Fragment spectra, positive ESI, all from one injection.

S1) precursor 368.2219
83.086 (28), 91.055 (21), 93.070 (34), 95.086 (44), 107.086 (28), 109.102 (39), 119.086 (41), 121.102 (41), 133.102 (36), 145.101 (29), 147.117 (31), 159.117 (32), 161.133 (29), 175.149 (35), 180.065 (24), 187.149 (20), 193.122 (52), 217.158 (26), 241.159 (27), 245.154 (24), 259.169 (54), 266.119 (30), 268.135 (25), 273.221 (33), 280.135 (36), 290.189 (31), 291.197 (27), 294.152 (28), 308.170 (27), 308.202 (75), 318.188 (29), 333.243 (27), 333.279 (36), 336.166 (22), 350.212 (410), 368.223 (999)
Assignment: The ion is C23H30NO3+. (p = 1.00). Elutes at 644 s.
Annotated peaks: m/z 368.223 C23H30NO3+ precursor | m/z 350.212 C23H28NO2+ loss of H2O | m/z 308.202 C21H26NO+ loss of C2H4O2 | m/z 291.197 C18H27O3+ loss of C5H3N | m/z 280.135 C18H18NO2+ loss of C5H12O | m/z 268.135 C17H18NO2+ loss of C6H12O | m/z 266.119 C17H16NO2+ loss of C6H14O | m/z 245.154 C16H21O2+ loss of C7H9NO | m/z 241.159 C17H21O+ loss of C6H9NO2 | m/z 193.122 C12H17O2+ loss of C11H13NO | m/z 187.149 C14H19+ loss of C9H11NO3 | m/z 180.065 C9H10NO3+ loss of C14H20 | m/z 175.149 C13H19+ loss of C10H11NO3 | m/z 161.133 C12H17+ | m/z 159.117 C12H15+ | m/z 147.117 C11H15+ | m/z 145.101 C11H13+ | m/z 133.102 C10H13+ | m/z 121.102 C9H13+ | m/z 119.086 C9H11+ | m/z 109.102 C8H13+ | m/z 107.086 C8H11+ | m/z 95.086 C7H11+ | m/z 93.070 C7H9+ | m/z 91.055 C7H7+ | m/z 83.086 C6H11+

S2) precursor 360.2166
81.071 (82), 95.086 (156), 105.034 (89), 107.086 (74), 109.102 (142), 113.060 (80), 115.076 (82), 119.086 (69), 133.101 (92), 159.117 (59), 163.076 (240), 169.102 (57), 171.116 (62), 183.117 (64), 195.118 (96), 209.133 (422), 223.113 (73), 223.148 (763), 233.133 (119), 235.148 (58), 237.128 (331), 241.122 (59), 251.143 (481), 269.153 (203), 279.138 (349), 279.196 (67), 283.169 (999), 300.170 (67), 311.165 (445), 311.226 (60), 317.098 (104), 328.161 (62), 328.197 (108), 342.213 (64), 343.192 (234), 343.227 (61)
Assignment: Best ion formula, uncertain: C21H30NO4+. (p = 0.81). Elutes at 634 s.
Annotated peaks: m/z 343.192 C21H27O4+ loss of NH3 | m/z 311.165 C20H23O3+ loss of CH7NO | m/z 283.169 C19H23O2+ loss of C2H7NO2 | m/z 279.196 C17H27O3+ loss of C4H3NO | m/z 279.138 C19H19O2+ loss of C2H11NO2 | m/z 251.143 C18H19O+ loss of C3H11NO3 | m/z 235.148 C18H19+ loss of C3H11NO4 | m/z 233.133 C18H17+ loss of C3H13NO4 | m/z 223.148 C17H19+ loss of C4H11NO4 | m/z 209.133 C16H17+ loss of C5H13NO4 | m/z 195.118 C15H15+ loss of C6H15NO4 | m/z 183.117 C14H15+ loss of C7H15NO4 | m/z 169.102 C13H13+ loss of C8H17NO4 | m/z 163.076 C10H11O2+ loss of C11H19NO2 | m/z 159.117 C12H15+ | m/z 133.101 C10H13+ | m/z 119.086 C9H11+ | m/z 115.076 C6H11O2+ | m/z 113.060 C6H9O2+ | m/z 109.102 C8H13+ | m/z 107.086 C8H11+ | m/z 105.034 C7H5O+ | m/z 95.086 C7H11+ | m/z 81.071 C6H9+

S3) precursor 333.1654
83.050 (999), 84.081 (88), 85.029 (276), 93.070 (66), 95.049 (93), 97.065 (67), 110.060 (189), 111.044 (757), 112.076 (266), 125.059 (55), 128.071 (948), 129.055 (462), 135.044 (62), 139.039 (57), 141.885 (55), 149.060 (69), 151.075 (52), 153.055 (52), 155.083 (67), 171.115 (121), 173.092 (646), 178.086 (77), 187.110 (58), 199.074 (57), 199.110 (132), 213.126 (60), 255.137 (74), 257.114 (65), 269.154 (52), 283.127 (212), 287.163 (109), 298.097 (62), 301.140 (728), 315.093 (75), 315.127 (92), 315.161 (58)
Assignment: Likely formula C14H24N2O7 ([M+H]+, ion C14H25N2O7+). (p = 0.75). Elutes at 79 s.
Annotated peaks: m/z 301.140 C13H21N2O6+ loss of CH4O | m/z 257.114 C11H17N2O5+ loss of C3H8O2 | m/z 178.086 C10H12NO2+ loss of C4H13NO5 | m/z 155.083 C7H11N2O2+ loss of C7H14O5 | m/z 153.055 C8H9O3+ loss of C6H16N2O4 | m/z 151.075 C9H11O2+ loss of C5H14N2O5 | m/z 149.060 C9H9O2+ loss of C5H16N2O5 | m/z 139.039 C7H7O3+ loss of C7H18N2O4 | m/z 135.044 C8H7O2+ loss of C6H18N2O5 | m/z 129.055 C6H9O3+ | m/z 128.071 C6H10NO2+ | m/z 112.076 C6H10NO+ | m/z 111.044 C6H7O2+ | m/z 110.060 C6H8NO+ | m/z 97.065 C6H9O+ | m/z 95.049 C6H7O+ | m/z 93.070 C7H9+ | m/z 85.029 C4H5O2+ | m/z 84.081 C5H10N+ | m/z 83.050 C5H7O+

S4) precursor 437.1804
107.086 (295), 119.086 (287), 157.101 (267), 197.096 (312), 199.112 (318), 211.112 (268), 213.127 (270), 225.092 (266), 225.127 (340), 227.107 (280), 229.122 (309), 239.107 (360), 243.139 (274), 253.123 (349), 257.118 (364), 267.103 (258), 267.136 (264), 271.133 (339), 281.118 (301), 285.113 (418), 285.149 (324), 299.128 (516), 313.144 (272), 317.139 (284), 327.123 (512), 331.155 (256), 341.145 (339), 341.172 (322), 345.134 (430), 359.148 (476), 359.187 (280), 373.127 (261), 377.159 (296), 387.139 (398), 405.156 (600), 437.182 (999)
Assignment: The ion is C22H29O9+. (p = 0.99). Elutes at 449 s.
Annotated peaks: m/z 437.182 C22H29O9+ precursor | m/z 405.156 C21H25O8+ loss of CH4O | m/z 359.187 C21H27O5+ loss of CH2O4 | m/z 345.134 C19H21O6+ loss of C3H8O3 | m/z 331.155 C19H23O5+ loss of C3H6O4 | m/z 327.123 C19H19O5+ loss of C3H10O4 | m/z 317.139 C18H21O5+ loss of C4H8O4 | m/z 313.144 C19H21O4+ loss of C3H8O5 | m/z 299.128 C18H19O4+ loss of C4H10O5 | m/z 285.149 C18H21O3+ loss of C4H8O6 | m/z 285.113 C17H17O4+ loss of C5H12O5 | m/z 271.133 C17H19O3+ loss of C5H10O6 | m/z 257.118 C16H17O3+ loss of C6H12O6 | m/z 253.123 C17H17O2+ loss of C5H12O7 | m/z 243.139 C16H19O2+ loss of C6H10O7 | m/z 239.107 C16H15O2+ loss of C6H14O7 | m/z 229.122 C15H17O2+ | m/z 227.107 C15H15O2+ | m/z 225.092 C15H13O2+ | m/z 211.112 C15H15O+ | m/z 199.112 C14H15O+ | m/z 197.096 C14H13O+ | m/z 157.101 C12H13+ | m/z 119.086 C9H11+ | m/z 107.086 C8H11+

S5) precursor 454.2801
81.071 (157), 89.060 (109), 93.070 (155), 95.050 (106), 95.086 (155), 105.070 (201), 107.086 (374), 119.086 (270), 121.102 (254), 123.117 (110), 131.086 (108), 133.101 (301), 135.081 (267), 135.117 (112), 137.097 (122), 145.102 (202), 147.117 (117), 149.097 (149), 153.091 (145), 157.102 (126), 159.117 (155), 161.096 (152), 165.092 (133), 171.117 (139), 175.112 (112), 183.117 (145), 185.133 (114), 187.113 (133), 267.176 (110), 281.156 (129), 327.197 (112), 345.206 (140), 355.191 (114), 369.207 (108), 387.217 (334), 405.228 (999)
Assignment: Likely formula C24H36O7 ([M+NH4]+, ion C24H40NO7+). (p = 0.98). Elutes at 634 s.
Annotated peaks: m/z 405.228 C23H33O6+ loss of CH7NO | m/z 387.217 C23H31O5+ loss of CH9NO2 | m/z 369.207 C23H29O4+ loss of CH11NO3 | m/z 355.191 C22H27O4+ loss of C2H13NO3 | m/z 327.197 C21H27O3+ loss of C3H13NO4 | m/z 187.113 C13H15O+ | m/z 185.133 C14H17+ | m/z 183.117 C14H15+ | m/z 175.112 C12H15O+ | m/z 171.117 C13H15+ | m/z 165.092 C10H13O2+ | m/z 161.096 C11H13O+ | m/z 159.117 C12H15+ | m/z 157.102 C12H13+ | m/z 153.091 C9H13O2+ | m/z 149.097 C10H13O+ | m/z 147.117 C11H15+ | m/z 145.102 C11H13+ | m/z 137.097 C9H13O+ | m/z 135.117 C10H15+ | m/z 135.081 C9H11O+ | m/z 133.101 C10H13+ | m/z 131.086 C10H11+ | m/z 123.117 C9H15+ | m/z 121.102 C9H13+ | m/z 119.086 C9H11+ | m/z 107.086 C8H11+ | m/z 105.070 C8H9+ | m/z 95.086 C7H11+ | m/z 95.050 C6H7O+ | m/z 93.070 C7H9+ | m/z 81.071 C6H9+

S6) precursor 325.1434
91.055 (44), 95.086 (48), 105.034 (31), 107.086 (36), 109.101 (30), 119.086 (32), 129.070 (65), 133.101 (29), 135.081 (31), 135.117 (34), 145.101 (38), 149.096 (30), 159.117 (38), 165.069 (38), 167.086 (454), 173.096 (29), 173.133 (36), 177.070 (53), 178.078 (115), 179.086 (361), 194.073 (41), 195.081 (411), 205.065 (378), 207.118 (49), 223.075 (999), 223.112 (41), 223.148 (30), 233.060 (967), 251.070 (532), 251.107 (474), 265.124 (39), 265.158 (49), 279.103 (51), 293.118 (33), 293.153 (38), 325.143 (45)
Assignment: The ion is C20H21O4+. (p = 0.99). Elutes at 616 s.
Annotated peaks: m/z 325.143 C20H21O4+ precursor | m/z 279.103 C18H15O3+ loss of C2H6O | m/z 251.107 C17H15O2+ loss of C3H6O2 | m/z 251.070 C16H11O3+ loss of C4H10O | m/z 223.112 C16H15O+ loss of C4H6O3 | m/z 223.075 C15H11O2+ loss of C5H10O2 | m/z 207.118 C16H15+ loss of C4H6O4 | m/z 205.065 C15H9O+ loss of C5H12O3 | m/z 195.081 C14H11O+ loss of C6H10O3 | m/z 179.086 C14H11+ loss of C6H10O4 | m/z 178.078 C14H10+• | m/z 177.070 C14H9+ loss of C6H12O4 | m/z 167.086 C13H11+ loss of C7H10O4 | m/z 129.070 C10H9+ loss of C10H12O4 | m/z 95.086 C7H11+ | m/z 91.055 C7H7+

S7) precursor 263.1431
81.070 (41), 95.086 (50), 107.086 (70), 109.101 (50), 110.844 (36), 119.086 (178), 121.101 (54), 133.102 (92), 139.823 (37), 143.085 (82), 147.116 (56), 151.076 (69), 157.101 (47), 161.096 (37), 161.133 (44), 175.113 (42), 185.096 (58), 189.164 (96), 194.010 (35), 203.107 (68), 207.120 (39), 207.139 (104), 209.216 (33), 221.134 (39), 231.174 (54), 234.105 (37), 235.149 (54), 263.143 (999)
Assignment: The ion is C19H19O+. This ion alone may not settle the call. (p = 0.94). Elutes at 646 s.
Annotated peaks: m/z 263.143 C19H19O+ precursor | m/z 235.149 C18H19+ loss of CO | m/z 234.105 C17H14O+• | m/z 221.134 C17H17+ loss of C2H2O | m/z 185.096 C13H13O+ loss of C6H6 | m/z 175.113 C12H15O+ loss of C7H4 | m/z 161.096 C11H13O+ loss of C8H6 | m/z 157.101 C12H13+ loss of C7H6O | m/z 147.116 C11H15+ loss of C8H4O | m/z 143.085 C11H11+ loss of C8H8O | m/z 133.102 C10H13+ loss of C9H6O | m/z 121.101 C9H13+ loss of C10H6O | m/z 119.086 C9H11+ loss of C10H8O | m/z 109.101 C8H13+ loss of C11H6O | m/z 107.086 C8H11+ loss of C11H8O | m/z 95.086 C7H11+ loss of C12H8O | m/z 81.070 C6H9+ loss of C13H10O

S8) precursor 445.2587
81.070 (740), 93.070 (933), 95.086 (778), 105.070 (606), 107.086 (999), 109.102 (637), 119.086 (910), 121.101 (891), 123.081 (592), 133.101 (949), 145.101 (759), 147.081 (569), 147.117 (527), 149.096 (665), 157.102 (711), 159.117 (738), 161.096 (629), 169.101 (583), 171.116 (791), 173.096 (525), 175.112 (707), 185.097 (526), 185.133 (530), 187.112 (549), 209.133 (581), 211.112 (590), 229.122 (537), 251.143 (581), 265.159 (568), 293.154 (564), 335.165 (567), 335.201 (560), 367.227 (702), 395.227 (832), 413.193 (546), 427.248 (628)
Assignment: The ion is C26H37O6+. (p = 0.98). Elutes at 615 s.
Annotated peaks: m/z 427.248 C26H35O5+ loss of H2O | m/z 367.227 C24H31O3+ loss of C2H6O3 | m/z 335.201 C23H27O2+ loss of C3H10O4 | m/z 265.159 C19H21O+ loss of C7H16O5 | m/z 251.143 C18H19O+ loss of C8H18O5 | m/z 211.112 C15H15O+ | m/z 209.133 C16H17+ | m/z 187.112 C13H15O+ | m/z 185.133 C14H17+ | m/z 185.097 C13H13O+ | m/z 175.112 C12H15O+ | m/z 169.101 C13H13+ | m/z 161.096 C11H13O+ | m/z 159.117 C12H15+ | m/z 157.102 C12H13+ | m/z 149.096 C10H13O+ | m/z 147.117 C11H15+ | m/z 147.081 C10H11O+ | m/z 145.101 C11H13+ | m/z 133.101 C10H13+ | m/z 123.081 C8H11O+ | m/z 121.101 C9H13+ | m/z 119.086 C9H11+ | m/z 109.102 C8H13+ | m/z 107.086 C8H11+ | m/z 105.070 C8H9+ | m/z 95.086 C7H11+ | m/z 93.070 C7H9+ | m/z 81.070 C6H9+

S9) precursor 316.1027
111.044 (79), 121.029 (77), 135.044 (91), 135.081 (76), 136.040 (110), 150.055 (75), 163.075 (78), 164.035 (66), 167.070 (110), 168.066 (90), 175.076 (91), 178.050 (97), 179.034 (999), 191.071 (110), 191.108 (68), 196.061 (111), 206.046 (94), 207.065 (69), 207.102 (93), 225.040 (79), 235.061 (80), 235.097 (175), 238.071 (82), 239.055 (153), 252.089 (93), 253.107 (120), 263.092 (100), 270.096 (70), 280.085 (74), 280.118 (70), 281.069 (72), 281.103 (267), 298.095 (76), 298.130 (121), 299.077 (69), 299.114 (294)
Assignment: The ion is C13H18NO8+. (p = 0.91). Elutes at 133 s.
Annotated peaks: m/z 299.077 C13H15O8+ loss of NH3 | m/z 239.055 C11H11O6+ loss of C2H7NO2 | m/z 238.071 C11H12NO5+ loss of C2H6O3 | m/z 235.061 C12H11O5+ loss of CH7NO3 | m/z 225.040 C10H9O6+ loss of C3H9NO2 | m/z 207.102 C12H15O3+ loss of CH3NO5 | m/z 207.065 C11H11O4+ loss of C2H7NO4 | m/z 206.046 C10H8NO4+ loss of C3H10O4 | m/z 196.061 C9H10NO4+ loss of C4H8O4 | m/z 191.108 C12H15O2+ loss of CH3NO6 | m/z 191.071 C11H11O3+ loss of C2H7NO5 | m/z 179.034 C9H7O4+ loss of C4H11NO4 | m/z 178.050 C9H8NO3+ loss of C4H10O5 | m/z 175.076 C11H11O2+ loss of C2H7NO6 | m/z 168.066 C8H10NO3+ loss of C5H8O5 | m/z 167.070 C9H11O3+ loss of C4H7NO5 | m/z 164.035 C8H6NO3+ loss of C5H12O5 | m/z 163.075 C10H11O2+ loss of C3H7NO6 | m/z 150.055 C8H8NO2+ loss of C5H10O6 | m/z 136.040 C7H6NO2+ loss of C6H12O6 | m/z 135.081 C9H11O+ loss of C4H7NO7 | m/z 135.044 C8H7O2+ loss of C5H11NO6 | m/z 121.029 C7H5O2+ loss of C6H13NO6 | m/z 111.044 C6H7O2+

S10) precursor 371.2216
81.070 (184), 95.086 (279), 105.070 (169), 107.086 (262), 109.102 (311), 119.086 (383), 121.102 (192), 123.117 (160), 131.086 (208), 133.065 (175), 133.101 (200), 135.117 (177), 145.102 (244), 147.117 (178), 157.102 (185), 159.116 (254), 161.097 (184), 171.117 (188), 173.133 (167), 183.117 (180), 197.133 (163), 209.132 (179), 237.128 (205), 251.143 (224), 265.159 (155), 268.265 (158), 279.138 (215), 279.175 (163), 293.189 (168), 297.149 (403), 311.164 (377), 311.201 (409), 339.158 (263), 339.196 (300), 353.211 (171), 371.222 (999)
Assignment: The ion is C23H31O4+. (p = 0.99). Elutes at 635 s.
Annotated peaks: m/z 371.222 C23H31O4+ precursor | m/z 339.196 C22H27O3+ loss of CH4O | m/z 311.201 C21H27O2+ loss of C2H4O2 | m/z 311.164 C20H23O3+ loss of C3H8O | m/z 297.149 C19H21O3+ loss of C4H10O | m/z 279.175 C20H23O+ loss of C3H8O3 | m/z 265.159 C19H21O+ loss of C4H10O3 | m/z 251.143 C18H19O+ loss of C5H12O3 | m/z 237.128 C17H17O+ loss of C6H14O3 | m/z 209.132 C16H17+ loss of C7H14O4 | m/z 197.133 C15H17+ loss of C8H14O4 | m/z 183.117 C14H15+ loss of C9H16O4 | m/z 173.133 C13H17+ loss of C10H14O4 | m/z 171.117 C13H15+ | m/z 161.097 C11H13O+ | m/z 159.116 C12H15+ | m/z 157.102 C12H13+ | m/z 147.117 C11H15+ | m/z 145.102 C11H13+ | m/z 135.117 C10H15+ | m/z 133.101 C10H13+ | m/z 133.065 C9H9O+ | m/z 131.086 C10H11+ | m/z 123.117 C9H15+ | m/z 121.102 C9H13+ | m/z 119.086 C9H11+ | m/z 109.102 C8H13+ | m/z 107.086 C8H11+ | m/z 105.070 C8H9+ | m/z 95.086 C7H11+ | m/z 81.070 C6H9+

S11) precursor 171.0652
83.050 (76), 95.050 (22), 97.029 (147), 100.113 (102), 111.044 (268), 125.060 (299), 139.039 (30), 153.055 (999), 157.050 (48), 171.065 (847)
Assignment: Likely formula C8H10O4 ([M+H]+, ion C8H11O4+). (p = 0.88). Elutes at 193 s.
Annotated peaks: m/z 171.065 C8H11O4+ precursor | m/z 157.050 C7H9O4+ loss of CH2 | m/z 153.055 C8H9O3+ loss of H2O | m/z 125.060 C7H9O2+ loss of CH2O2 | m/z 111.044 C6H7O2+ loss of C2H4O2 | m/z 97.029 C5H5O2+ loss of C3H6O2 | m/z 83.050 C5H7O+ loss of C3H4O3

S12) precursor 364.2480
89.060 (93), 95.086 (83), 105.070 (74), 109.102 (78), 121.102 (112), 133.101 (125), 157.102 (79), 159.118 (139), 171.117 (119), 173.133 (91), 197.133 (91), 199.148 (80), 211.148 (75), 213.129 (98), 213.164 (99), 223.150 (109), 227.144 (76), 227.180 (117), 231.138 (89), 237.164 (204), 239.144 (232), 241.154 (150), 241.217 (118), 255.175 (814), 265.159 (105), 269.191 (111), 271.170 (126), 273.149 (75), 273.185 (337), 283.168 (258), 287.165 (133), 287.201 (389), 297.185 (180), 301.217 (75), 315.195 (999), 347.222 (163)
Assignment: The ion is C21H34NO4+. (p = 0.99). Elutes at 636 s.
Annotated peaks: m/z 347.222 C21H31O4+ loss of NH3 | m/z 315.195 C20H27O3+ loss of CH7NO | m/z 301.217 C20H29O2+ loss of CH5NO2 | m/z 297.185 C20H25O2+ loss of CH9NO2 | m/z 287.201 C19H27O2+ loss of C2H7NO2 | m/z 287.165 C18H23O3+ loss of C3H11NO | m/z 273.185 C18H25O2+ loss of C3H9NO2 | m/z 271.170 C18H23O2+ loss of C3H11NO2 | m/z 269.191 C19H25O+ loss of C2H9NO3 | m/z 265.159 C19H21O+ loss of C2H13NO3 | m/z 255.175 C18H23O+ loss of C3H11NO3 | m/z 241.217 C15H29O2+ loss of C6H5NO2 | m/z 237.164 C18H21+ loss of C3H13NO4 | m/z 231.138 C15H19O2+ loss of C6H15NO2 | m/z 227.180 C17H23+ loss of C4H11NO4 | m/z 213.164 C16H21+ loss of C5H13NO4 | m/z 199.148 C15H19+ loss of C6H15NO4 | m/z 197.133 C15H17+ loss of C6H17NO4 | m/z 173.133 C13H17+ loss of C8H17NO4 | m/z 171.117 C13H15+ loss of C8H19NO4 | m/z 159.118 C12H15+ | m/z 157.102 C12H13+ | m/z 133.101 C10H13+ | m/z 121.102 C9H13+ | m/z 109.102 C8H13+ | m/z 105.070 C8H9+ | m/z 95.086 C7H11+

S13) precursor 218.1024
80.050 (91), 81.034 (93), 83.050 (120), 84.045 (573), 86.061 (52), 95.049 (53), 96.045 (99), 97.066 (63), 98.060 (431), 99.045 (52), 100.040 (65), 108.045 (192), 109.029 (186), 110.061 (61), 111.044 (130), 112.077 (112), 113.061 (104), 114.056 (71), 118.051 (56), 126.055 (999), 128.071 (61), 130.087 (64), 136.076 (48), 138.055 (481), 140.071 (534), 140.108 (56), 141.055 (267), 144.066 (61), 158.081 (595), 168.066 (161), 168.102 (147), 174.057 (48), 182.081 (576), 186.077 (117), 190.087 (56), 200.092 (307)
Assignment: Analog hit: N-Acetyl-D-Mannosamine | CC(=O)NC(C=O)C(O)C(O)C(O)CO | [M+H-H2O]+ | delta +14.0157 | +CH2. That gives C9H16NO5+. The scaffold is a hypothesis. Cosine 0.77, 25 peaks. Elutes at 100 s.
Annotated peaks: m/z 200.092 C9H14NO4+ loss of H2O | m/z 186.077 C8H12NO4+ loss of CH4O | m/z 182.081 C9H12NO3+ loss of 2 H2O | m/z 168.066 C8H10NO3+ loss of CH6O2 | m/z 158.081 C7H12NO3+ loss of C2H4O2 | m/z 144.066 C6H10NO3+ loss of C3H6O2 | m/z 141.055 C7H9O3+ loss of C2H7NO2 | m/z 140.071 C7H10NO2+ loss of C2H6O3 | m/z 138.055 C7H8NO2+ loss of C2H8O3 | m/z 136.076 C8H10NO+ loss of CH6O4 | m/z 130.087 C6H12NO2+ loss of C3H4O3 | m/z 128.071 C6H10NO2+ loss of C3H6O3 | m/z 126.055 C6H8NO2+ loss of C3H8O3 | m/z 114.056 C5H8NO2+ loss of C4H8O3 | m/z 113.061 C6H9O2+ loss of C3H7NO3 | m/z 112.077 C6H10NO+ loss of C3H6O4 | m/z 111.044 C6H7O2+ loss of C3H9NO3 | m/z 110.061 C6H8NO+ loss of C3H8O4 | m/z 109.029 C6H5O2+ loss of C3H11NO3 | m/z 108.045 C6H6NO+ loss of C3H10O4 | m/z 100.040 C4H6NO2+ loss of C5H10O3 | m/z 99.045 C5H7O2+ loss of C4H9NO3 | m/z 98.060 C5H8NO+ loss of C4H8O4 | m/z 97.066 C6H9O+ loss of C3H7NO4 | m/z 96.045 C5H6NO+ loss of C4H10O4 | m/z 95.049 C6H7O+ loss of C3H9NO4 | m/z 86.061 C4H8NO+ loss of C5H8O4 | m/z 84.045 C4H6NO+ loss of C5H10O4 | m/z 83.050 C5H7O+ loss of C4H9NO4 | m/z 81.034 C5H5O+ loss of C4H11NO4 | m/z 80.050 C5H6N+ loss of C4H10O5

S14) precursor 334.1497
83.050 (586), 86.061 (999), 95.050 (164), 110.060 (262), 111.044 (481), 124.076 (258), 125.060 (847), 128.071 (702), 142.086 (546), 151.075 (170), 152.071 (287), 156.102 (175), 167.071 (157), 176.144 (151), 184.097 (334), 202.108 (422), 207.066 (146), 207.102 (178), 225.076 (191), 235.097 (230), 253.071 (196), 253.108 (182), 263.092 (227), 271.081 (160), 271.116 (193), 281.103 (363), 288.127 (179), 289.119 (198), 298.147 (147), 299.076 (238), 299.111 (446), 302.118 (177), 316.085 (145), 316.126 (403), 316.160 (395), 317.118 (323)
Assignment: The ion is C14H24NO8+. (p = 0.91). Elutes at 164 s.
Annotated peaks: m/z 281.103 C14H17O6+ loss of 2 H2O + NH3 | m/z 271.081 C12H15O7+ loss of C2H9NO | m/z 263.092 C14H15O5+ loss of H9NO3 | m/z 253.108 C13H17O5+ loss of CH7NO3 | m/z 253.071 C12H13O6+ loss of C2H11NO2 | m/z 235.097 C13H15O4+ loss of CH9NO4 | m/z 225.076 C11H13O5+ loss of C3H11NO3 | m/z 207.102 C12H15O3+ loss of C2H9NO5 | m/z 207.066 C11H11O4+ loss of C3H13NO4 | m/z 202.108 C9H16NO4+ loss of C5H8O4 | m/z 184.097 C9H14NO3+ loss of C5H10O5 | m/z 176.144 C12H18N+ loss of C2H6O8 | m/z 167.071 C9H11O3+ loss of C5H13NO5 | m/z 156.102 C8H14NO2+ loss of C6H10O6 | m/z 152.071 C8H10NO2+ loss of C6H14O6 | m/z 151.075 C9H11O2+ loss of C5H13NO6 | m/z 125.060 C7H9O2+ | m/z 111.044 C6H7O2+ | m/z 95.050 C6H7O+ | m/z 83.050 C5H7O+

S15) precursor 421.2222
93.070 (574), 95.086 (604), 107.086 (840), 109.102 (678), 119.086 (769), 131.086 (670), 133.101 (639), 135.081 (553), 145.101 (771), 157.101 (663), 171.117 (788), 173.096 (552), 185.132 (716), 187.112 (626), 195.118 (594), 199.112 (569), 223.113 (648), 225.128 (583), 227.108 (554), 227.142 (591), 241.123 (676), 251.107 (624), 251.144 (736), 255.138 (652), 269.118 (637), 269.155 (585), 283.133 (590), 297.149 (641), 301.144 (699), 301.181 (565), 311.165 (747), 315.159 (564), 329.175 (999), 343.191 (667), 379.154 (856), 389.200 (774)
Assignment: The ion is C23H33O7+. This ion alone may not settle the call. (p = 0.94). Elutes at 587 s.
Annotated peaks: m/z 343.191 C21H27O4+ loss of C2H6O3 | m/z 329.175 C20H25O4+ loss of C3H8O3 | m/z 315.159 C19H23O4+ loss of C4H10O3 | m/z 311.165 C20H23O3+ loss of C3H10O4 | m/z 301.181 C19H25O3+ loss of C4H8O4 | m/z 301.144 C18H21O4+ loss of C5H12O3 | m/z 269.155 C18H21O2+ loss of C5H12O5 | m/z 255.138 C17H19O2+ loss of C6H14O5 | m/z 241.123 C16H17O2+ loss of C7H16O5 | m/z 227.108 C15H15O2+ loss of C8H18O5 | m/z 225.128 C16H17O+ loss of C7H16O6 | m/z 223.113 C16H15O+ loss of C7H18O6 | m/z 199.112 C14H15O+ | m/z 195.118 C15H15+ | m/z 187.112 C13H15O+ | m/z 185.132 C14H17+ | m/z 171.117 C13H15+ | m/z 157.101 C12H13+ | m/z 145.101 C11H13+ | m/z 135.081 C9H11O+ | m/z 133.101 C10H13+ | m/z 131.086 C10H11+ | m/z 119.086 C9H11+ | m/z 109.102 C8H13+ | m/z 107.086 C8H11+ | m/z 95.086 C7H11+ | m/z 93.070 C7H9+

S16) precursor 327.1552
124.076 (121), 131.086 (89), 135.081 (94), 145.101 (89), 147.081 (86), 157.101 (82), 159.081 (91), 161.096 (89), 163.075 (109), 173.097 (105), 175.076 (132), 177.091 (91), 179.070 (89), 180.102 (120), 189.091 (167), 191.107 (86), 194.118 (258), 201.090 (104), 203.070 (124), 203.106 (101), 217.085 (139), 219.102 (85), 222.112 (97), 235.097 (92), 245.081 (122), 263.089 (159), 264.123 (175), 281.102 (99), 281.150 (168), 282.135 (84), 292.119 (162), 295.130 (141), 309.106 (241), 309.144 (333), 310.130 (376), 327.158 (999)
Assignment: The ion is C15H23N2O6+. (p = 0.99). Elutes at 167 s.
Annotated peaks: m/z 327.158 C15H23N2O6+ precursor | m/z 310.130 C15H20NO6+ loss of NH3 | m/z 295.130 C14H19N2O5+ loss of CH4O | m/z 292.119 C15H18NO5+ loss of H2O + NH3 | m/z 282.135 C14H20NO5+ loss of CH3NO | m/z 281.150 C14H21N2O4+ loss of CH2O2 | m/z 264.123 C14H18NO4+ loss of CH5NO2 | m/z 245.081 C14H13O4+ loss of CH10N2O2 | m/z 235.097 C13H15O4+ loss of C2H8N2O2 | m/z 222.112 C12H16NO3+ loss of C3H7NO3 | m/z 219.102 C13H15O3+ loss of C2H8N2O3 | m/z 203.070 C12H11O3+ loss of C3H12N2O3 | m/z 194.118 C11H16NO2+ loss of C4H7NO4 | m/z 191.107 C12H15O2+ loss of C3H8N2O4 | m/z 189.091 C12H13O2+ loss of C3H10N2O4 | m/z 180.102 C10H14NO2+ loss of C5H9NO4 | m/z 179.070 C10H11O3+ loss of C5H12N2O3 | m/z 177.091 C11H13O2+ loss of C4H10N2O4 | m/z 175.076 C11H11O2+ loss of C4H12N2O4 | m/z 161.096 C11H13O+ loss of C4H10N2O5 | m/z 159.081 C11H11O+ loss of C4H12N2O5 | m/z 157.101 C12H13+ loss of C3H10N2O6 | m/z 147.081 C10H11O+ loss of C5H12N2O5 | m/z 145.101 C11H13+ loss of C4H10N2O6 | m/z 135.081 C9H11O+ loss of C6H12N2O5 | m/z 131.086 C10H11+ loss of C5H12N2O6 | m/z 124.076 C7H10NO+

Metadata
Source given for the study: environmental samples
Mass spectrometer: Q Exactive
Preparation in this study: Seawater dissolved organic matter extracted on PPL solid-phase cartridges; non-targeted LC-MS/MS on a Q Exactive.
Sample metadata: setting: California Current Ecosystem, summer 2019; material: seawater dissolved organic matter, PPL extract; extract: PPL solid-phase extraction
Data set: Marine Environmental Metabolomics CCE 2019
